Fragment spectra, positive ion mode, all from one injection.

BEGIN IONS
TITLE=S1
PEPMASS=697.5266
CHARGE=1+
86.0970 10
146.9812 16
474.4672 10
492.4792 10
514.4604 329
638.4534 519 C34H66NNaO6P+ (loss of C3H9N)
695.2819 10
697.5266 999 C37H75N2NaO6P+ precursor
END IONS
[M+Na]+ of SM 32:1;O2, C37H75N2O6P. (p = 0.96). It comes off at 5.1 min.

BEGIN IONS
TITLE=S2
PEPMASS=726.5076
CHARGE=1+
146.9813 40 C2H5NaO4P+
521.4571 56
543.4389 154
667.4320 213 C35H65NaO8P+ (loss of C3H9N)
724.1713 9
726.5048 999 C38H74NNaO8P+ precursor
END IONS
[M+Na]+ of PC 30:1, C38H74NO8P. (p = 0.98). It comes off at 5.5 min.

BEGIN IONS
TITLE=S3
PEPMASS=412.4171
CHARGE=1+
60.0464 10
67.0544 10
81.0675 7
83.0876 19
88.1116 27 C5H14N+
107.0846 38 C8H11+
301.1364 43
364.4045 39
376.3938 102 C26H50N+ (loss of 2 H2O)
394.4041 490 C26H52NO+ (loss of H2O)
395.3893 76 C26H51O2+ (loss of NH3)
412.4147 999 C26H54NO2+ precursor
END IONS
Ion C26H54NO2+, likely [M+H]+ of C26H53NO2; structure open. (p = 0.96). It comes off at 5.1 min.
Ranked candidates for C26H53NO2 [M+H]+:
C8 Ceramine (d18:1/8:0), CCCCCCCCCCCCCC=CC(O)C(CO)NCCCCCCCC (8%)
2-(2-hydroxyethylamino)tetracos-3-en-1-ol, CCCCCCCCCCCCCCCCCCCCC=CC(CO)NCCO (3%)
something else (89%)

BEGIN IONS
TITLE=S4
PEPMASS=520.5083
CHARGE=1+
252.2676 75 C17H34N+
256.2630 19
264.2678 883 C18H34N+
280.2615 13
282.2789 131 C18H36NO+
490.4989 16
502.4994 95 C34H64NO+ (loss of H2O)
518.8668 14
520.5090 999 C34H66NO2+ precursor
END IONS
Ion formula C34H66NO2+; adduct and structure open. (p = 1.00). It comes off at 5.9 min.

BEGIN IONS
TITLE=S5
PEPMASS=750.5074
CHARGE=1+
146.9815 17 C2H5NaO4P+
545.4576 28 C35H61O4+
567.4390 186
691.4319 171 C37H65NaO8P+ (loss of C3H9N)
748.0942 6
750.5058 999 C40H74NNaO8P+ precursor
END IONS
Ion C40H74NNaO8P+, likely [M+Na]+ of C40H74NO8P; structure open. Likely class: Glycerophospholipids. (p = 0.98). It comes off at 5.5 min.

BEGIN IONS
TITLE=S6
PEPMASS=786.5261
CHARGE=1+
184.0729 135
313.2734 69 C19H37O3+
341.3039 20
577.5151 26
601.5191 999 C39H69O4+
645.4869 29
645.5348 15
726.5596 28
786.5295 774 C42H77NO10P+ precursor
END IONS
Level 3: PS 36:3 | C42H76NO10P | [M+H]+. It comes off at 5.8 min.

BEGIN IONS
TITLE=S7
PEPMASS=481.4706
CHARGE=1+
225.2320 85 C14H29N2+
225.2518 14
226.2157 355 C14H28NO+
243.2425 124 C14H31N2O+
253.2642 19 C16H33N2+
254.2477 26 C16H32NO+
271.2766 15
281.2959 121 C18H37N2+
282.2784 394 C18H36NO+
299.3065 138 C18H39N2O+
463.4720 31
481.4732 999 C30H61N2O2+ precursor
END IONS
Ion C30H61N2O2+, likely [M+H]+ of C30H60N2O2; structure open. (p = 0.95). It comes off at 5.8 min.
Ranked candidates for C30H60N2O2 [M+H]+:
CCCCCCCCCCCCCCCC(=O)NCCNC(=O)CCCCCCCCCCC (in silico) (18%)
something else (82%)

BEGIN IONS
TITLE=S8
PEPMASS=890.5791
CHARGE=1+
269.2257 12
327.2900 58 C20H39O3+
391.3197 10
613.5181 999 C40H69O4+
830.5117 11
873.5526 182 C46H82O13P+ (loss of NH3)
890.5760 179 C46H85NO13P+ precursor
END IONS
phosphatidylinositol; PI 37:4; C46H81O13P; [M+NH4]+. It comes off at 5.6 min.

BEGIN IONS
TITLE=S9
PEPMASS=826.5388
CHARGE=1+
146.9803 9
184.0725 13
621.4867 16
643.4679 190
767.4602 173 C43H69NaO8P+ (loss of C3H9N)
808.5845 8
826.5347 999 C46H78NNaO8P+ precursor
END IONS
Ion C46H78NNaO8P+, likely [M+Na]+ of C46H78NO8P; structure open. (p = 0.99). It comes off at 5.7 min.

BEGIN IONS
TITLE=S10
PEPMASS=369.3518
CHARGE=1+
95.0865 49 C7H11+
109.1019 48 C8H13+
119.0859 44 C9H11+
133.1016 48 C10H13+
135.1168 94 C10H15+
147.1171 169 C11H15+
149.1324 60 C11H17+
161.1327 156 C12H17+
175.1485 71 C13H19+
215.1792 62 C16H23+
243.2111 64 C18H27+
259.2428 52 C19H31+
287.2737 46 C21H35+ (loss of C6H10)
369.3532 999 C27H45+ precursor
END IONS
Ion formula C27H45+; adduct and structure open. Likely class: Steroids and steroid derivatives. (p = 1.00). It comes off at 6.0 min.

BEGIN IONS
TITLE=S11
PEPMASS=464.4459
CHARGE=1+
74.0986 36
88.1127 31
171.1370 76 C10H19O2+
177.0882 53
252.2674 126 C17H34N+
264.2675 904 C18H34N+
282.2801 130 C18H36NO+
419.4150 40
428.3567 82
429.3611 41
446.3721 111
446.4347 125 C30H56NO+ (loss of H2O)
447.3474 284
464.4440 999 C30H58NO2+ precursor
END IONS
Cer 18:1;O2/12:0, C30H59NO3, [M+H-H2O]+; ceramide by its class-specific fragments. It comes off at 5.5 min.

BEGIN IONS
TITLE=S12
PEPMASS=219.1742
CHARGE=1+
119.0857 97 C9H11+
121.1015 78 C9H13+ (loss of C6H10O)
131.0853 33 C10H11+ (loss of C5H12O)
133.1014 110 C10H13+ (loss of C5H10O)
145.1010 58 C11H13+ (loss of C4H10O)
147.1170 34 C11H15+ (loss of C4H8O)
161.0966 35 C11H13O+ (loss of C4H10)
161.1322 70 C12H17+ (loss of C3H6O)
173.0963 35
175.1489 38 C13H19+ (loss of C2H4O)
187.1119 43
188.1198 35
203.1440 562 C14H19O+ (loss of CH4)
219.1751 999 C15H23O+ precursor
END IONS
Ion formula C15H23O+; adduct and structure open. (p = 1.00). It comes off at 5.7 min.

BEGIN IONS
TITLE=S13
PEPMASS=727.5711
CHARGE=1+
146.9814 13
184.0733 20
522.5237 16 C34H68NO2+
544.5063 169
586.4902 11
668.4989 361 C36H72NNaO6P+ (loss of C3H9N)
725.2291 6
727.5730 999 C39H81N2NaO6P+ precursor
END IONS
Ion C39H81N2NaO6P+, likely [M+Na]+ of C39H81N2O6P; structure open. (p = 0.92). It comes off at 6.1 min.

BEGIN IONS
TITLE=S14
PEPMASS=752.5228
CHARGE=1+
146.9816 35 C2H5NaO4P+
439.2213 8
547.4727 52
569.4542 180
693.4465 219 C37H67NaO8P+ (loss of C3H9N)
750.0959 10
752.5199 999 C40H76NNaO8P+ precursor
END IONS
Ion C40H76NNaO8P+, likely [M+Na]+ of C40H76NO8P; structure open. (p = 0.98). It comes off at 5.6 min.

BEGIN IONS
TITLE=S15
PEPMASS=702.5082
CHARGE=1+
146.9824 5
184.0725 312 C5H15NO4P+
492.4749 6
514.4614 109 C34H60NO2+
519.4348 13
522.5167 7
638.4537 34 C36H65NO6P+ (loss of C2H8O2)
697.5363 14
702.5074 999 C38H73NO8P+ precursor
END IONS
[M+H]+ of PC 30:2, C38H72NO8P (rule-based lipid annotation). It comes off at 5.1 min.

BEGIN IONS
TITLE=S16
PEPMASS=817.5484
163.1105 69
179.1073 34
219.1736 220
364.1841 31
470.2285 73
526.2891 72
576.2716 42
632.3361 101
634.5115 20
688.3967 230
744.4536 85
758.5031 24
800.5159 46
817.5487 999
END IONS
Not annotated. It comes off at 5.1 min.

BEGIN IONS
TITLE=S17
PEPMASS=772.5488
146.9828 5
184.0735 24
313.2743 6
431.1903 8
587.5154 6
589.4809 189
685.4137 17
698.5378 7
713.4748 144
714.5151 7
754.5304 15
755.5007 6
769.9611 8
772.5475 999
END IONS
No confident match or formula. It comes off at 5.1 min.

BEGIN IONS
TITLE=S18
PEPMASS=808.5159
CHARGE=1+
184.0728 44
567.4407 15
623.5023 810
625.4785 25
625.5142 53
664.4668 31
667.5272 19
691.4258 13
723.5424 109
749.4746 27
749.5072 45
750.5078 64 C42H73NO8P+ (loss of C2H2O2)
790.5341 12
808.5164 999 C44H75NO10P+ precursor
END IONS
[M+H]+ of PS 38:6, C44H74NO10P (rule-based lipid annotation). Sum composition; the individual chains are not resolved. It comes off at 5.3 min.

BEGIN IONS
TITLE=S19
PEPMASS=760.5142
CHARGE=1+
184.0721 38
265.2525 10
324.2527 13
339.2877 19
575.5039 999 C37H67O4+
577.4808 12
619.4717 33
700.4925 11
701.4741 16
760.5145 702 C40H75NO10P+ precursor
END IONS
Fragments are those of a phosphatidylserine. Mass fits PS 34:2, C40H74NO10P, as [M+H]+. It comes off at 5.3 min.

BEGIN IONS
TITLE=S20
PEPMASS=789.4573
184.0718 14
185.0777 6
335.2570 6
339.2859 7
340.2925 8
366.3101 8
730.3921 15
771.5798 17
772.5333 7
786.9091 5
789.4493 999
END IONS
No annotation. It comes off at 5.0 min.

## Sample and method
Run type: pooled QC
Method: QTOF positive mode
Project: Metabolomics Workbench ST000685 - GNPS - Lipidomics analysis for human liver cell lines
